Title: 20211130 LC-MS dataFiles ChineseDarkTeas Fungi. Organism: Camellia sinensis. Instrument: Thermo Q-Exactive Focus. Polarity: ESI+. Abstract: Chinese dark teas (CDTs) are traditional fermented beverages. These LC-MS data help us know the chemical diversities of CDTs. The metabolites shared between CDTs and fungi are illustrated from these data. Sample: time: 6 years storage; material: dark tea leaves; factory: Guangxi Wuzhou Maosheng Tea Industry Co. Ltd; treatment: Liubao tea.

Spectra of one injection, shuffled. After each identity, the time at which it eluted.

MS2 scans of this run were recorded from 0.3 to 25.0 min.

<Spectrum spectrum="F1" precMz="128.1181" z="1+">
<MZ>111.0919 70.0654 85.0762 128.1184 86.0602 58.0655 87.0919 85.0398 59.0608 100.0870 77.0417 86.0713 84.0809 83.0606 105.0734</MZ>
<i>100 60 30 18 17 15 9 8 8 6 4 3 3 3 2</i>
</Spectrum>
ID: Likely formula C6H13N3 ([M+H]+, ion C6H14N3+). It comes off at 19.8 min.
Annotated peaks: m/z 58.0655 C3H8N+ (C3H6N2 lost) | m/z 59.0608 C2H7N2+ (C4H7N lost) | m/z 70.0654 C4H8N+ (C2H6N2 lost) | m/z 85.0762 C4H9N2+ (C2H5N lost) | m/z 87.0919 C4H11N2+ (C2H3N lost) | m/z 100.0870 C4H10N3+ (C2H4 lost) | m/z 111.0919 C6H11N2+ (NH3 lost) | m/z 128.1184 precursor
Structure candidates for C6H13N3 [M+H]+, most likely first: 2-(2-methyl-4,5-dihydroimidazol-1-yl)ethanamine, CC1=NCCN1CCN, p=0.23 | (2-methyl-1,4,5,6-tetrahydropyrimidin-6-yl)methanamine, CC1=NCCC(CN)N1, p=0.06 | 2,6-dimethyl-1,4,5,6-tetrahydropyrimidin-4-amine, CC1=NC(N)CC(C)N1, p=0.04 | not listed, p=0.67

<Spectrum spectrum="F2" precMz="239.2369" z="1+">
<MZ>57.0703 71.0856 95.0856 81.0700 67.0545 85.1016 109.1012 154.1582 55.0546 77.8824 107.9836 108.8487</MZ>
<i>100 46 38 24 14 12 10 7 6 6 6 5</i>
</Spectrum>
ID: The ion is C16H31O+. Class: Fatty Acyls. It comes off at 20.1 min.
Annotated peaks: m/z 55.0546 C4H7+ (C12H24O lost) | m/z 57.0703 C4H9+ (C12H22O lost) | m/z 67.0545 C5H7+ (C11H24O lost) | m/z 71.0856 C5H11+ (C11H20O lost) | m/z 81.0700 C6H9+ (C10H22O lost) | m/z 85.1016 C6H13+ (C10H18O lost) | m/z 95.0856 C7H11+ (C9H20O lost) | m/z 109.1012 C8H13+ (C8H18O lost)

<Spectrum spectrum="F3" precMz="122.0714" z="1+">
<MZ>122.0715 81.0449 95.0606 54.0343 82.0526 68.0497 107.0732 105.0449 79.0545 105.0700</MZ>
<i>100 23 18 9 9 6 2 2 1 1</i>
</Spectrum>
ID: The ion is C6H8N3+. It comes off at 21.0 min.
Annotated peaks: m/z 54.0343 C3H4N+ (C3H4N2 lost) | m/z 68.0497 C4H6N+ (C2H2N2 lost) | m/z 81.0449 C4H5N2+ (C2H3N lost) | m/z 95.0606 C5H7N2+ (HCN lost) | m/z 105.0449 C6H5N2+ (NH3 lost) | m/z 122.0715 precursor

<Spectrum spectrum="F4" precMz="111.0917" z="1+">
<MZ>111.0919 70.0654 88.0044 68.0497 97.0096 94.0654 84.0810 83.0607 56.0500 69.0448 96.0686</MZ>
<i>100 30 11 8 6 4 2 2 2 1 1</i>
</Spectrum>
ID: The ion is C6H11N2+. It comes off at 20.2 min.
Annotated peaks: m/z 56.0500 C3H6N+ (C3H5N lost) | m/z 68.0497 C4H6N+ (C2H5N lost) | m/z 70.0654 C4H8N+ (C2H3N lost) | m/z 83.0607 C4H7N2+ (C2H4 lost) | m/z 84.0810 C5H10N+ (HCN lost) | m/z 94.0654 C6H8N+ (NH3 lost) | m/z 111.0919 precursor

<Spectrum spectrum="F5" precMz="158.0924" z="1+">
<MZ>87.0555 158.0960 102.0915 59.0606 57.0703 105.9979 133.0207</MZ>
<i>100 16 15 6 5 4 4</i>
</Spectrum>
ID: The ion is C6H12N3O2+. It comes off at 21.1 min.
Annotated peaks: m/z 57.0703 C4H9+ (C2H3N3O2 lost) | m/z 59.0606 C2H7N2+ (C4H5NO2 lost) | m/z 87.0555 C3H7N2O+ (C3H5NO lost) | m/z 102.0915 C5H12NO+ (CN2O lost)

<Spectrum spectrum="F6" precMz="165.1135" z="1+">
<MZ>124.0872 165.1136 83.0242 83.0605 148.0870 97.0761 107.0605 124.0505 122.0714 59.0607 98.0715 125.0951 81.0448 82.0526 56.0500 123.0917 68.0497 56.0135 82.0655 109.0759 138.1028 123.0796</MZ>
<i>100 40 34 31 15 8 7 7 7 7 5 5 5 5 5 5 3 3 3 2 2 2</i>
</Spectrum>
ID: The ion is C8H13N4+. It comes off at 20.7 min.
Annotated peaks: m/z 56.0500 C3H6N+ (C5H7N3 lost) | m/z 59.0607 C2H7N2+ (C6H6N2 lost) | m/z 81.0448 C4H5N2+ (C4H8N2 lost) | m/z 83.0605 C4H7N2+ (C4H6N2 lost) | m/z 97.0761 C5H9N2+ (C3H4N2 lost) | m/z 98.0715 C4H8N3+ (C4H5N lost) | m/z 107.0605 C6H7N2+ (C2H6N2 lost) | m/z 122.0714 C6H8N3+ (C2H5N lost) | m/z 123.0917 C7H11N2+ (CH2N2 lost) | m/z 124.0872 C6H10N3+ (C2H3N lost) | m/z 148.0870 C8H10N3+ (NH3 lost) | m/z 165.1136 precursor

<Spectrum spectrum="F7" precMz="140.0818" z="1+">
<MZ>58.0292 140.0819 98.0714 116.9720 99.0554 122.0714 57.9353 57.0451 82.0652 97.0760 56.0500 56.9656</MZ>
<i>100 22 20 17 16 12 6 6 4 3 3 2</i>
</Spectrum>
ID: The ion is C6H10N3O+. It comes off at 19.9 min.
Annotated peaks: m/z 57.0451 C2H5N2+ (C4H5NO lost) | m/z 58.0292 C2H4NO+ (C4H6N2 lost) | m/z 98.0714 C4H8N3+ (C2H2O lost) | m/z 99.0554 C4H7N2O+ (C2H3N lost) | m/z 122.0714 C6H8N3+ (H2O lost) | m/z 140.0819 precursor

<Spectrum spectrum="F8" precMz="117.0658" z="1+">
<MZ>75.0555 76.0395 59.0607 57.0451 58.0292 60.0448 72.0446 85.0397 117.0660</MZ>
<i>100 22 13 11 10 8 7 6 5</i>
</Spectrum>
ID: Likely formula C4H8N2O2 ([M+H]+, ion C4H9N2O2+). It comes off at 21.1 min.
Annotated peaks: m/z 57.0451 C2H5N2+ (C2H4O2 lost) | m/z 58.0292 C2H4NO+ (C2H5NO lost) | m/z 59.0607 C2H7N2+ (C2H2O2 lost) | m/z 60.0448 C2H6NO+ (C2H3NO lost) | m/z 72.0446 C3H6NO+ (CH3NO lost) | m/z 75.0555 C2H7N2O+ (C2H2O lost) | m/z 76.0395 C2H6NO2+ (C2H3N lost) | m/z 85.0397 C3H5N2O+ (CH4O lost) | m/z 117.0660 precursor
Structure candidates for C4H8N2O2 [M+H]+, most likely first: N-[(Z)-methoxyiminomethyl]acetamide, CON=CNC(C)=O, p=0.08 | CC(=O)NNC(C)=O, p=0.07 | methyl N'-acetylcarbamimidate, COC(N)=NC(C)=O, p=0.05 | not listed, p=0.80

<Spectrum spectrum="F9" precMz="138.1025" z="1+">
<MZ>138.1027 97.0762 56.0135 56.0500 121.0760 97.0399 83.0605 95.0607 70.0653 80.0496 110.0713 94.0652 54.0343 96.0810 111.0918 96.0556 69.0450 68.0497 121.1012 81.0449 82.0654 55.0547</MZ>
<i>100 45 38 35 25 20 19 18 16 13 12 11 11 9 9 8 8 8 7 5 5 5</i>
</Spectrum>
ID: The ion is C7H12N3+. It comes off at 20.6 min.
Annotated peaks: m/z 54.0343 C3H4N+ (C4H8N2 lost) | m/z 55.0547 C4H7+ (C3H5N3 lost) | m/z 56.0500 C3H6N+ (C4H6N2 lost) | m/z 68.0497 C4H6N+ (C3H6N2 lost) | m/z 69.0450 C3H5N2+ (C4H7N lost) | m/z 70.0653 C4H8N+ (C3H4N2 lost) | m/z 80.0496 C5H6N+ (C2H6N2 lost) | m/z 81.0449 C4H5N2+ (C3H7N lost) | m/z 82.0654 C5H8N+ (C2H4N2 lost) | m/z 83.0605 C4H7N2+ (C3H5N lost) | m/z 94.0652 C6H8N+ (CH4N2 lost) | m/z 95.0607 C5H7N2+ (C2H5N lost) | m/z 96.0556 C4H6N3+ (C3H6 lost) | m/z 96.0810 C6H10N+ (CH2N2 lost) | m/z 97.0762 C5H9N2+ (C2H3N lost) | m/z 110.0713 C5H8N3+ (C2H4 lost) | m/z 111.0918 C6H11N2+ (HCN lost) | m/z 121.0760 C7H9N2+ (NH3 lost) | m/z 138.1027 precursor

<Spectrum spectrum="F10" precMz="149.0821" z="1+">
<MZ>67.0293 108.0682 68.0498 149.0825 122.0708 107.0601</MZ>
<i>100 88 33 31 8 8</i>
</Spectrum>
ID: The ion is C7H9N4+. It comes off at 20.6 min.
Annotated peaks: m/z 67.0293 C3H3N2+ (C4H6N2 lost) | m/z 68.0498 C4H6N+ (C3H3N3 lost) | m/z 107.0601 C6H7N2+ (CH2N2 lost) | m/z 108.0682 C6H8N2+• | m/z 122.0708 C6H8N3+ (HCN lost) | m/z 149.0825 precursor

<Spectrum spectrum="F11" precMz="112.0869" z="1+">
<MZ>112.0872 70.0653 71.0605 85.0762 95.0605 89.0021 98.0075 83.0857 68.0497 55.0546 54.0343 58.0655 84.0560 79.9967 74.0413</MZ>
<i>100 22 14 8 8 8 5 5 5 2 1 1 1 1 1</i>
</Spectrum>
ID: The ion is C5H10N3+. It comes off at 20.2 min.
Annotated peaks: m/z 54.0343 C3H4N+ (C2H6N2 lost) | m/z 55.0546 C4H7+ (CH3N3 lost) | m/z 58.0655 C3H8N+ (C2H2N2 lost) | m/z 68.0497 C4H6N+ (CH4N2 lost) | m/z 70.0653 C4H8N+ (CH2N2 lost) | m/z 71.0605 C3H7N2+ (C2H3N lost) | m/z 84.0560 C3H6N3+ (C2H4 lost) | m/z 85.0762 C4H9N2+ (HCN lost) | m/z 95.0605 C5H7N2+ (NH3 lost) | m/z 112.0872 precursor

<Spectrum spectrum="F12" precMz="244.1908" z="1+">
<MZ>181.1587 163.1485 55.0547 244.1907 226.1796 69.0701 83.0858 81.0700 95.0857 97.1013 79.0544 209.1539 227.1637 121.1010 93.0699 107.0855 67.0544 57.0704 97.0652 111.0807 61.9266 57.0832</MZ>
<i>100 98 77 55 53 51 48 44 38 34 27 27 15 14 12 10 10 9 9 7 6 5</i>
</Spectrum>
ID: The ion is C13H26NO3+. It comes off at 20.6 min.
Annotated peaks: m/z 55.0547 C4H7+ (C9H19NO3 lost) | m/z 57.0704 C4H9+ (C9H17NO3 lost) | m/z 67.0544 C5H7+ (C8H19NO3 lost) | m/z 69.0701 C5H9+ (C8H17NO3 lost) | m/z 79.0544 C6H7+ (C7H19NO3 lost) | m/z 81.0700 C6H9+ (C7H17NO3 lost) | m/z 83.0858 C6H11+ (C7H15NO3 lost) | m/z 93.0699 C7H9+ (C6H17NO3 lost) | m/z 95.0857 C7H11+ (C6H15NO3 lost) | m/z 97.0652 C6H9O+ (C7H17NO2 lost) | m/z 97.1013 C7H13+ (C6H13NO3 lost) | m/z 107.0855 C8H11+ (C5H15NO3 lost) | m/z 111.0807 C7H11O+ (C6H15NO2 lost) | m/z 121.1010 C9H13+ (C4H13NO3 lost) | m/z 163.1485 C12H19+ (CH7NO3 lost) | m/z 181.1587 C12H21O+ (CH5NO2 lost) | m/z 209.1539 C13H21O2+ (H2O + NH3 lost) | m/z 226.1796 C13H24NO2+ (H2O lost) | m/z 227.1637 C13H23O3+ (NH3 lost) | m/z 244.1907 precursor
Structure candidates for C13H25NO3 [M+H]+, most likely first: 13-amino-13-oxotridecanoic acid, NC(=O)CCCCCCCCCCCC(=O)O (in silico), p=0.11 | not listed, p=0.89

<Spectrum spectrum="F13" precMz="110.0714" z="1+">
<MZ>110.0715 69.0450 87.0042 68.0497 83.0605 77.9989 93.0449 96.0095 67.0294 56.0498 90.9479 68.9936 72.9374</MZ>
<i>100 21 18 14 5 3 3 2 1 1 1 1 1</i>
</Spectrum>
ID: The ion is C5H8N3+. It comes off at 21.1 min.
Annotated peaks: m/z 56.0498 C3H6N+ (C2H2N2 lost) | m/z 67.0294 C3H3N2+ (C2H5N lost) | m/z 68.0497 C4H6N+ (CH2N2 lost) | m/z 69.0450 C3H5N2+ (C2H3N lost) | m/z 83.0605 C4H7N2+ (HCN lost) | m/z 93.0449 C5H5N2+ (NH3 lost) | m/z 110.0715 precursor

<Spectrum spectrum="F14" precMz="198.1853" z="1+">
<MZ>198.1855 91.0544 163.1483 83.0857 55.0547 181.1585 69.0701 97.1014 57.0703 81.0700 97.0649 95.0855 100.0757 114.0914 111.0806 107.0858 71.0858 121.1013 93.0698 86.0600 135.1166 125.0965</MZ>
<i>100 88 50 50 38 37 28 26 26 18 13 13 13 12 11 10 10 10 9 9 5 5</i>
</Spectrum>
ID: The ion is C12H24NO+. Class: Fatty Acyls. It comes off at 20.3 min.
Annotated peaks: m/z 55.0547 C4H7+ (C8H17NO lost) | m/z 57.0703 C4H9+ (C8H15NO lost) | m/z 69.0701 C5H9+ (C7H15NO lost) | m/z 71.0858 C5H11+ (C7H13NO lost) | m/z 81.0700 C6H9+ (C6H15NO lost) | m/z 83.0857 C6H11+ (C6H13NO lost) | m/z 86.0600 C4H8NO+ (C8H16 lost) | m/z 91.0544 C7H7+ (C5H17NO lost) | m/z 93.0698 C7H9+ (C5H15NO lost) | m/z 95.0855 C7H11+ (C5H13NO lost) | m/z 97.0649 C6H9O+ (C6H15N lost) | m/z 97.1014 C7H13+ (C5H11NO lost) | m/z 100.0757 C5H10NO+ (C7H14 lost) | m/z 107.0858 C8H11+ (C4H13NO lost) | m/z 111.0806 C7H11O+ (C5H13N lost) | m/z 114.0914 C6H12NO+ (C6H12 lost) | m/z 121.1013 C9H13+ (C3H11NO lost) | m/z 125.0965 C8H13O+ (C4H11N lost) | m/z 135.1166 C10H15+ (C2H9NO lost) | m/z 163.1483 C12H19+ (H2O + NH3 lost) | m/z 181.1585 C12H21O+ (NH3 lost) | m/z 198.1855 precursor
Structure candidates for C12H25NO2 [M+H-H2O]+, most likely first: 3-hydroxydodecanamide, CCCCCCCCCC(O)CC(N)=O, p=0.07 | CCCCCCC(O)CCCCC(N)=O (in silico), p=0.03 | not listed, p=0.90

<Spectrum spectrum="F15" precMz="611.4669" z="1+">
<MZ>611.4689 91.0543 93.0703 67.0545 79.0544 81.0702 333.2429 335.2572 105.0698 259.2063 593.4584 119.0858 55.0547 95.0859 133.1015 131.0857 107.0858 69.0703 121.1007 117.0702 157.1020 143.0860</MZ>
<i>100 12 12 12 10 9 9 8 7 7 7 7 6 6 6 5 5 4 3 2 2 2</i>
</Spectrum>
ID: The ion is C39H63O5+. It comes off at 20.7 min.
Annotated peaks: m/z 55.0547 C4H7+ | m/z 67.0545 C5H7+ | m/z 69.0703 C5H9+ | m/z 79.0544 C6H7+ | m/z 81.0702 C6H9+ | m/z 91.0543 C7H7+ | m/z 93.0703 C7H9+ | m/z 95.0859 C7H11+ | m/z 105.0698 C8H9+ | m/z 107.0858 C8H11+ | m/z 117.0702 C9H9+ | m/z 119.0858 C9H11+ | m/z 121.1007 C9H13+ | m/z 131.0857 C10H11+ | m/z 133.1015 C10H13+ | m/z 143.0860 C11H11+ | m/z 157.1020 C12H13+ | m/z 259.2063 C18H27O+ | m/z 333.2429 C21H33O3+ | m/z 593.4584 C39H61O4+ (H2O lost) | m/z 611.4689 precursor

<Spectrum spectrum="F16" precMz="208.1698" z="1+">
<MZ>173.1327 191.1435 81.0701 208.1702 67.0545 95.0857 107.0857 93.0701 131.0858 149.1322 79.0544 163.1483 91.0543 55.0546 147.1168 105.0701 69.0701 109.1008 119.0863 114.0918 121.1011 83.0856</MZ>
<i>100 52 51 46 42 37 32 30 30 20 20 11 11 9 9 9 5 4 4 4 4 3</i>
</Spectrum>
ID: The ion is C13H22NO+. It comes off at 20.5 min.
Annotated peaks: m/z 55.0546 C4H7+ (C9H15NO lost) | m/z 67.0545 C5H7+ (C8H15NO lost) | m/z 69.0701 C5H9+ (C8H13NO lost) | m/z 79.0544 C6H7+ (C7H15NO lost) | m/z 81.0701 C6H9+ (C7H13NO lost) | m/z 91.0543 C7H7+ (C6H15NO lost) | m/z 93.0701 C7H9+ (C6H13NO lost) | m/z 95.0857 C7H11+ (C6H11NO lost) | m/z 105.0701 C8H9+ (C5H13NO lost) | m/z 107.0857 C8H11+ (C5H11NO lost) | m/z 109.1008 C8H13+ (C5H9NO lost) | m/z 131.0858 C10H11+ (C3H11NO lost) | m/z 147.1168 C11H15+ (C2H7NO lost) | m/z 149.1322 C11H17+ (C2H5NO lost) | m/z 163.1483 C12H19+ (CH3NO lost) | m/z 173.1327 C13H17+ (H2O + NH3 lost) | m/z 191.1435 C13H19O+ (NH3 lost) | m/z 208.1702 precursor

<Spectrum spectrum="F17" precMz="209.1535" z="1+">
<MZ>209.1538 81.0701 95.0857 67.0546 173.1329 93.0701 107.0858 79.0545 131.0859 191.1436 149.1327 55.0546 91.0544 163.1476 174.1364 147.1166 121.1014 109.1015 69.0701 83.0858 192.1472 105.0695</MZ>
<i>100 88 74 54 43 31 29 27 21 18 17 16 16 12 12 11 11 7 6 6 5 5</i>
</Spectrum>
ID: The ion is C13H21O2+. It comes off at 20.3 min.
Annotated peaks: m/z 55.0546 C4H7+ (C9H14O2 lost) | m/z 67.0546 C5H7+ (C8H14O2 lost) | m/z 69.0701 C5H9+ (C8H12O2 lost) | m/z 79.0545 C6H7+ (C7H14O2 lost) | m/z 81.0701 C6H9+ (C7H12O2 lost) | m/z 83.0858 C6H11+ (C7H10O2 lost) | m/z 91.0544 C7H7+ (C6H14O2 lost) | m/z 93.0701 C7H9+ (C6H12O2 lost) | m/z 95.0857 C7H11+ (C6H10O2 lost) | m/z 105.0695 C8H9+ (C5H12O2 lost) | m/z 107.0858 C8H11+ (C5H10O2 lost) | m/z 109.1015 C8H13+ (C5H8O2 lost) | m/z 121.1014 C9H13+ (C4H8O2 lost) | m/z 131.0859 C10H11+ (C3H10O2 lost) | m/z 147.1166 C11H15+ (C2H6O2 lost) | m/z 149.1327 C11H17+ (C2H4O2 lost) | m/z 163.1476 C12H19+ (CH2O2 lost) | m/z 173.1329 C13H17+ (2 H2O lost) | m/z 191.1436 C13H19O+ (H2O lost) | m/z 209.1538 precursor

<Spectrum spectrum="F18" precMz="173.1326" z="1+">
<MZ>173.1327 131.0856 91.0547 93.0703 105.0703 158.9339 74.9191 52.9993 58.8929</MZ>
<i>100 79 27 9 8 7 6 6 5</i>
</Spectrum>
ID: The ion is C13H17+. It comes off at 20.3 min.
Annotated peaks: m/z 91.0547 C7H7+ (C6H10 lost) | m/z 93.0703 C7H9+ (C6H8 lost) | m/z 105.0703 C8H9+ (C5H8 lost) | m/z 131.0856 C10H11+ (C3H6 lost) | m/z 173.1327 precursor

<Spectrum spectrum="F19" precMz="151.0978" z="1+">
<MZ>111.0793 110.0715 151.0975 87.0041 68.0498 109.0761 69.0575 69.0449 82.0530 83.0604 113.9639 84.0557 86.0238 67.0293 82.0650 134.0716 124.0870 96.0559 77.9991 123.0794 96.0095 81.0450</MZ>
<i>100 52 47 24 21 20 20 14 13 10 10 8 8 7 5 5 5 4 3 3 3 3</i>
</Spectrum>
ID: The ion is C7H11N4+. It comes off at 20.2 min.
Annotated peaks: m/z 67.0293 C3H3N2+ (C4H8N2 lost) | m/z 68.0498 C4H6N+ (C3H5N3 lost) | m/z 69.0449 C3H5N2+ (C4H6N2 lost) | m/z 82.0650 C5H8N+ (C2H3N3 lost) | m/z 83.0604 C4H7N2+ (C3H4N2 lost) | m/z 84.0557 C3H6N3+ (C4H5N lost) | m/z 109.0761 C6H9N2+ (CH2N2 lost) | m/z 110.0715 C5H8N3+ (C2H3N lost) | m/z 124.0870 C6H10N3+ (HCN lost) | m/z 134.0716 C7H8N3+ (NH3 lost) | m/z 151.0975 precursor

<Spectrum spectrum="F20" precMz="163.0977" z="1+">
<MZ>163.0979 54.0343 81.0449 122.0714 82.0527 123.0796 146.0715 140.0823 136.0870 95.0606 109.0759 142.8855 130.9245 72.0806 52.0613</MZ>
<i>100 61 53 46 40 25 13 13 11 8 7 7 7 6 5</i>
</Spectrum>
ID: The ion is C8H11N4+. It comes off at 19.9 min.
Annotated peaks: m/z 54.0343 C3H4N+ (C5H7N3 lost) | m/z 81.0449 C4H5N2+ (C4H6N2 lost) | m/z 95.0606 C5H7N2+ (C3H4N2 lost) | m/z 109.0759 C6H9N2+ (C2H2N2 lost) | m/z 122.0714 C6H8N3+ (C2H3N lost) | m/z 123.0796 C6H9N3+• | m/z 136.0870 C7H10N3+ (HCN lost) | m/z 146.0715 C8H8N3+ (NH3 lost) | m/z 163.0979 precursor
